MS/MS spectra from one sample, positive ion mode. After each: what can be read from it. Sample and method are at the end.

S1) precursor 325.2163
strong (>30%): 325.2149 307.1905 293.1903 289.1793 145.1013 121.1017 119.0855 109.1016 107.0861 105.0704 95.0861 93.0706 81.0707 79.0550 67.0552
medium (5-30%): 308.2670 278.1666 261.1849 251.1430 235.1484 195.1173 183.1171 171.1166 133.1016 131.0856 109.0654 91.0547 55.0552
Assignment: The ion is C22H29O2+. (p = 1.00). CE 27.5.
Assigned peaks: 55.0552 C4H7+; 67.0552 C5H7+; 79.0550 C6H7+; 81.0707 C6H9+; 91.0547 C7H7+; 93.0706 C7H9+; 95.0861 C7H11+; 105.0704 C8H9+; 107.0861 C8H11+; 109.0654 C7H9O+; 109.1016 C8H13+; 119.0855 C9H11+; 121.1017 C9H13+; 131.0856 C10H11+; 133.1016 C10H13+; 145.1013 C11H13+; 171.1166 C13H15+; 183.1171 C14H15+; 195.1173 C15H15+; 235.1484 C18H19+; 251.1430 C18H19O+; 261.1849 C17H25O2+; 278.1666 C20H22O+•; 293.1903 C21H25O+; 325.2149 C22H29O2+ (precursor)

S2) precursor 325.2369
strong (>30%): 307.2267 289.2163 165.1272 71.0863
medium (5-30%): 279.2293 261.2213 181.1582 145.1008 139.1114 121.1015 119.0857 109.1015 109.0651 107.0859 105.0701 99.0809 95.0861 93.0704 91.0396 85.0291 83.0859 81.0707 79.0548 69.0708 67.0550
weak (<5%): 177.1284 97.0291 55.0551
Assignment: Likely formula C19H32O4 ([M+H]+, ion C19H33O4+). (p = 0.93). CE 27.5.
Assigned peaks: 55.0551 C4H7+; 67.0550 C5H7+; 69.0708 C5H9+; 71.0863 C5H11+; 79.0548 C6H7+; 81.0707 C6H9+; 83.0859 C6H11+; 85.0291 C4H5O2+; 91.0396 C3H7O3+; 93.0704 C7H9+; 95.0861 C7H11+; 97.0291 C5H5O2+; 99.0809 C6H11O+; 105.0701 C8H9+; 107.0859 C8H11+; 109.0651 C7H9O+; 109.1015 C8H13+; 119.0857 C9H11+; 121.1015 C9H13+; 139.1114 C9H15O+; 145.1008 C11H13+; 165.1272 C11H17O+; 177.1284 C12H17O+; 181.1582 C12H21O+; 261.2213 C18H29O+; 289.2163 C19H29O2+; 307.2267 C19H31O3+

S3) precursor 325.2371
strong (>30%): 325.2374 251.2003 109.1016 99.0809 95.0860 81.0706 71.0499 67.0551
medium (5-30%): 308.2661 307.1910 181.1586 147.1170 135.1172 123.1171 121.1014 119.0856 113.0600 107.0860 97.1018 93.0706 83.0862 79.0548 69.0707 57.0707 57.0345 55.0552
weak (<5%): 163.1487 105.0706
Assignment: The ion is C19H33O4+. (p = 1.00). CE 27.5.
Assigned peaks: 55.0552 C4H7+; 57.0345 C3H5O+; 57.0707 C4H9+; 67.0551 C5H7+; 69.0707 C5H9+; 71.0499 C4H7O+; 79.0548 C6H7+; 81.0706 C6H9+; 83.0862 C6H11+; 93.0706 C7H9+; 95.0860 C7H11+; 97.1018 C7H13+; 99.0809 C6H11O+; 105.0706 C8H9+; 107.0860 C8H11+; 109.1016 C8H13+; 113.0600 C6H9O2+; 119.0856 C9H11+; 121.1014 C9H13+; 123.1171 C9H15+; 135.1172 C10H15+; 147.1170 C11H15+; 163.1487 C12H19+; 181.1586 C12H21O+; 251.2003 C16H27O2+; 325.2374 C19H33O4+ (precursor)

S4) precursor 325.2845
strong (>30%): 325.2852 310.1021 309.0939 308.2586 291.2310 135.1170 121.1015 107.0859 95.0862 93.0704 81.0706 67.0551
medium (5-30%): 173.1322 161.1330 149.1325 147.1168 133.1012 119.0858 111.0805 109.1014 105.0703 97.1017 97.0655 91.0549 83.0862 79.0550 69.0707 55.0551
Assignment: The ion is C19H37N2O2+. (p = 0.99). CE 27.5.
Assigned peaks: 55.0551 C4H7+; 67.0551 C5H7+; 69.0707 C5H9+; 79.0550 C6H7+; 81.0706 C6H9+; 83.0862 C6H11+; 91.0549 C7H7+; 93.0704 C7H9+; 95.0862 C7H11+; 97.0655 C6H9O+; 97.1017 C7H13+; 105.0703 C8H9+; 107.0859 C8H11+; 109.1014 C8H13+; 111.0805 C7H11O+; 119.0858 C9H11+; 121.1015 C9H13+; 133.1012 C10H13+; 135.1170 C10H15+; 147.1168 C11H15+; 149.1325 C11H17+; 161.1330 C12H17+; 173.1322 C13H17+; 308.2586 C19H34NO2+; 325.2852 C19H37N2O2+ (precursor)

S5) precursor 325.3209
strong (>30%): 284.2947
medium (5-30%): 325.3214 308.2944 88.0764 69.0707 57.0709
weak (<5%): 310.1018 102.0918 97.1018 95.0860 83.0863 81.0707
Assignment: Ion C20H41N2O+; neutral C20H40N2O, RDBE 2; structure open. CE 27.5.
Assigned peaks: 57.0709 C4H9+; 69.0707 C5H9+; 81.0707 C6H9+; 83.0863 C6H11+; 88.0764 C4H10NO+; 102.0918 C5H12NO+; 284.2947 C18H38NO+; 308.2944 C20H38NO+; 325.3214 C20H41N2O+ (precursor)

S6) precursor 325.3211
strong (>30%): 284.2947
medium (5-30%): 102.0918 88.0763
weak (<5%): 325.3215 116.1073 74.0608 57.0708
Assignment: Tentative composition C20H41N2O+. (p = 0.64). CE 27.5.
Assigned peaks: 57.0708 C4H9+; 88.0763 C4H10NO+; 102.0918 C5H12NO+; 284.2947 C18H38NO+; 325.3215 C20H41N2O+ (precursor)

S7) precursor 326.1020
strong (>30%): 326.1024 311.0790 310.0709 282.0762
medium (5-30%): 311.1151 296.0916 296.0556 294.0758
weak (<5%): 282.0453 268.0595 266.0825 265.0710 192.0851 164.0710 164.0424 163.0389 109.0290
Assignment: Likely formula C18H15NO5 ([M+H]+, ion C18H16NO5+). (p = 0.85). CE 27.5.
Assigned peaks: 163.0389 C9H7O3+; 164.0710 C9H10NO2+; 266.0825 C16H12NO3+; 268.0595 C15H10NO4+; 282.0762 C16H12NO4+; 294.0758 C17H12NO4+; 296.0556 C16H10NO5+; 296.0916 C17H14NO4+; 310.0709 C17H12NO5+; 311.0790 C17H13NO5+•; 326.1024 C18H16NO5+ (precursor)

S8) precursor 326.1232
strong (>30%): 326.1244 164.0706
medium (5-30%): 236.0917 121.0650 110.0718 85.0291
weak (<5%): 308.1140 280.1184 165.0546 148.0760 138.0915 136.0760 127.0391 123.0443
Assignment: The ion is C15H20NO7+. (p = 0.99). CE 27.5.
Assigned peaks: 85.0291 C4H5O2+; 121.0650 C8H9O+; 136.0760 C8H10NO+; 138.0915 C8H12NO+; 148.0760 C9H10NO+; 164.0706 C9H10NO2+; 236.0917 C12H14NO4+; 280.1184 C14H18NO5+; 326.1244 C15H20NO7+ (precursor)

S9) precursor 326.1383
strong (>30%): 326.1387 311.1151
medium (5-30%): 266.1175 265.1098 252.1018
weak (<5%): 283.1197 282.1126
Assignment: The ion is C19H20NO4+. (p = 0.99). CE 27.5.
Assigned peaks: 252.1018 C16H14NO2+; 265.1098 C17H15NO2+•; 266.1175 C17H16NO2+; 311.1151 C18H17NO4+•; 326.1387 C19H20NO4+ (precursor)

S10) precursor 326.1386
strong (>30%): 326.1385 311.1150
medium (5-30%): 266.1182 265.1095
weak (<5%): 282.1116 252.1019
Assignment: The ion is C19H20NO4+. (p = 0.99). CE 27.5.
Assigned peaks: 252.1019 C16H14NO2+; 265.1095 C17H15NO2+•; 266.1182 C17H16NO2+; 311.1150 C18H17NO4+•; 326.1385 C19H20NO4+ (precursor)

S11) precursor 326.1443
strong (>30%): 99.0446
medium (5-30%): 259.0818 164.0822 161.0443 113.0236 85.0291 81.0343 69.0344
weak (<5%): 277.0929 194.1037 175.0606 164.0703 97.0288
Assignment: Likely formula C12H20O9 ([M+NH4]+, ion C12H24NO9+). (p = 0.99). CE 27.5.
Assigned peaks: 69.0344 C4H5O+; 81.0343 C5H5O+; 85.0291 C4H5O2+; 97.0288 C5H5O2+; 99.0446 C5H7O2+; 113.0236 C5H5O3+; 161.0443 C6H9O5+; 175.0606 C7H11O5+; 259.0818 C11H15O7+; 277.0929 C11H17O8+

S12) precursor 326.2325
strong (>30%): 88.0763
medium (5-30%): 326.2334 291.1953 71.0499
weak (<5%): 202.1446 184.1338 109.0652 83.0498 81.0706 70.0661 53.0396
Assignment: The ion is C18H32NO4+. (p = 0.99). CE 27.5.
Assigned peaks: 53.0396 C4H5+; 70.0661 C4H8N+; 71.0499 C4H7O+; 88.0763 C4H10NO+; 291.1953 C18H27O3+; 326.2334 C18H32NO4+ (precursor)

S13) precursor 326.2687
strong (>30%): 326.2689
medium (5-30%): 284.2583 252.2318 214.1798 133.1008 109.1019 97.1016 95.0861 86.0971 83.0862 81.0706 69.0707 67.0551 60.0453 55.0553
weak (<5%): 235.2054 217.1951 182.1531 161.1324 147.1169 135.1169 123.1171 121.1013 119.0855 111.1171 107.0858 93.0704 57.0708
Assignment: The ion is C19H36NO3+. (p = 0.98). CE 27.5.
Assigned peaks: 55.0553 C4H7+; 57.0708 C4H9+; 60.0453 C2H6NO+; 67.0551 C5H7+; 69.0707 C5H9+; 81.0706 C6H9+; 83.0862 C6H11+; 86.0971 C5H12N+; 93.0704 C7H9+; 95.0861 C7H11+; 97.1016 C7H13+; 107.0858 C8H11+; 109.1019 C8H13+; 111.1171 C8H15+; 119.0855 C9H11+; 121.1013 C9H13+; 123.1171 C9H15+; 133.1008 C10H13+; 135.1169 C10H15+; 147.1169 C11H15+; 161.1324 C12H17+; 214.1798 C12H24NO2+; 217.1951 C16H25+; 235.2054 C16H27O+; 252.2318 C16H30NO+; 284.2583 C17H34NO2+; 326.2689 C19H36NO3+ (precursor)

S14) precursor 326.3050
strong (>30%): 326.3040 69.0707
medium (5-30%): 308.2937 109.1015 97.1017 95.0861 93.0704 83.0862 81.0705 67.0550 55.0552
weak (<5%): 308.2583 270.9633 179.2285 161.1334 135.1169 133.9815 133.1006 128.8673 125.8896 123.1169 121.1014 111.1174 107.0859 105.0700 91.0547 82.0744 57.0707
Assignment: The ion is C20H40NO2+. (p = 1.00). CE 27.5.
Assigned peaks: 55.0552 C4H7+; 57.0707 C4H9+; 67.0550 C5H7+; 69.0707 C5H9+; 81.0705 C6H9+; 83.0862 C6H11+; 91.0547 C7H7+; 93.0704 C7H9+; 95.0861 C7H11+; 97.1017 C7H13+; 105.0700 C8H9+; 107.0859 C8H11+; 109.1015 C8H13+; 111.1174 C8H15+; 121.1014 C9H13+; 123.1169 C9H15+; 133.1006 C10H13+; 135.1169 C10H15+; 161.1334 C12H17+; 326.3040 C20H40NO2+ (precursor)

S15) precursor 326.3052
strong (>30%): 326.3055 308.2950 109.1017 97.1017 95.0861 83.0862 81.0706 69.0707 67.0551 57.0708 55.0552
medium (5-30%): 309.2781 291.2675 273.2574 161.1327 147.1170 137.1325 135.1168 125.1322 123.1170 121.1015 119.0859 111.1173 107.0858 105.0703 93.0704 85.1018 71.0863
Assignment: The ion is C20H40NO2+. (p = 1.00). CE 27.5.
Assigned peaks: 55.0552 C4H7+; 57.0708 C4H9+; 67.0551 C5H7+; 69.0707 C5H9+; 71.0863 C5H11+; 81.0706 C6H9+; 83.0862 C6H11+; 85.1018 C6H13+; 93.0704 C7H9+; 95.0861 C7H11+; 97.1017 C7H13+; 105.0703 C8H9+; 107.0858 C8H11+; 109.1017 C8H13+; 111.1173 C8H15+; 119.0859 C9H11+; 121.1015 C9H13+; 123.1170 C9H15+; 125.1322 C9H17+; 135.1168 C10H15+; 137.1325 C10H17+; 147.1170 C11H15+; 161.1327 C12H17+; 273.2574 C20H33+; 291.2675 C20H35O+; 308.2950 C20H38NO+; 309.2781 C20H37O2+; 326.3055 C20H40NO2+ (precursor)

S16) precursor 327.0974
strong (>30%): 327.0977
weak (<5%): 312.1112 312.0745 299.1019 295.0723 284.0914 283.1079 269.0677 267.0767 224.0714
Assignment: The ion is C17H15N2O5+. (p = 0.97). CE 27.5.
Assigned peaks: 224.0714 C14H10NO2+; 267.0767 C15H11N2O3+; 269.0677 C15H11NO4+•; 283.1079 C16H15N2O3+; 284.0914 C16H14NO4+; 295.0723 C16H11N2O4+; 299.1019 C16H15N2O4+; 312.0745 C16H12N2O5+•; 327.0977 C17H15N2O5+ (precursor)

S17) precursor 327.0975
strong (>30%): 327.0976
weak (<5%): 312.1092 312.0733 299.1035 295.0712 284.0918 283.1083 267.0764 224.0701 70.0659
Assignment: The ion is C17H15N2O5+. (p = 0.97). CE 27.5.
Assigned peaks: 70.0659 C4H8N+; 224.0701 C14H10NO2+; 267.0764 C15H11N2O3+; 283.1083 C16H15N2O3+; 284.0918 C16H14NO4+; 295.0712 C16H11N2O4+; 299.1035 C16H15N2O4+; 312.0733 C16H12N2O5+•; 327.0976 C17H15N2O5+ (precursor)

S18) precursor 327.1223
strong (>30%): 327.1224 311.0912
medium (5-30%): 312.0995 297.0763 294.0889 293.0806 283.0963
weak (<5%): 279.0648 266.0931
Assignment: The ion is C19H19O5+. (p = 1.00). CE 27.5.
Assigned peaks: 283.0963 C17H15O4+; 293.0806 C18H13O4+; 294.0889 C18H14O4+•; 297.0763 C17H13O5+; 311.0912 C18H15O5+; 327.1224 C19H19O5+ (precursor)

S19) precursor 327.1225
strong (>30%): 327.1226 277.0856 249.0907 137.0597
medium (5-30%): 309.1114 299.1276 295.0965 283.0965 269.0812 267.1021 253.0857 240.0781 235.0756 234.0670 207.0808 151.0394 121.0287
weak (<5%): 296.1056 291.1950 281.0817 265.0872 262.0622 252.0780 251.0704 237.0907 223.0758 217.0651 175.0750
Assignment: The ion is C19H19O5+. (p = 1.00). CE 27.5.
Assigned peaks: 121.0287 C7H5O2+; 137.0597 C8H9O2+; 151.0394 C8H7O3+; 175.0750 C11H11O2+; 207.0808 C15H11O+; 217.0651 C16H9O+; 223.0758 C15H11O2+; 234.0670 C16H10O2+•; 235.0756 C16H11O2+; 237.0907 C16H13O2+; 240.0781 C15H12O3+•; 249.0907 C17H13O2+; 251.0704 C16H11O3+; 253.0857 C16H13O3+; 265.0872 C17H13O3+; 267.1021 C17H15O3+; 269.0812 C16H13O4+; 277.0856 C18H13O3+; 281.0817 C17H13O4+; 283.0965 C17H15O4+; 295.0965 C18H15O4+; 299.1276 C18H19O4+; 309.1114 C19H17O4+; 327.1226 C19H19O5+ (precursor)

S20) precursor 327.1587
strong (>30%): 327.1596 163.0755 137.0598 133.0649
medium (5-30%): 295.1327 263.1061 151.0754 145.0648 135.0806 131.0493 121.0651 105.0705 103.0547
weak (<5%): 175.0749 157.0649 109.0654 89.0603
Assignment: The ion is C20H23O4+. (p = 1.00). CE 27.5.
Chance of each structure: Secoisolariciresinol, COc1cc(CC(CO)C(CO)Cc2ccc(O)c(OC)c2)ccc1O as [M+H-2H2O]+ (0.30); COc1ccc2c(c1)CC(C1COc3ccc(OC)cc3C1)CO2 as [M+H]+ (0.03); something else (0.67)
Assigned peaks: 103.0547 C8H7+; 105.0705 C8H9+; 109.0654 C7H9O+; 121.0651 C8H9O+; 131.0493 C9H7O+; 133.0649 C9H9O+; 135.0806 C9H11O+; 137.0598 C8H9O2+; 145.0648 C10H9O+; 151.0754 C9H11O2+; 157.0649 C11H9O+; 163.0755 C10H11O2+; 263.1061 C18H15O2+; 295.1327 C19H19O3+; 327.1596 C20H23O4+ (precursor)

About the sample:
Organism listed for the study: Coptis chinensis
MS platform: Q Exactive
Dataset: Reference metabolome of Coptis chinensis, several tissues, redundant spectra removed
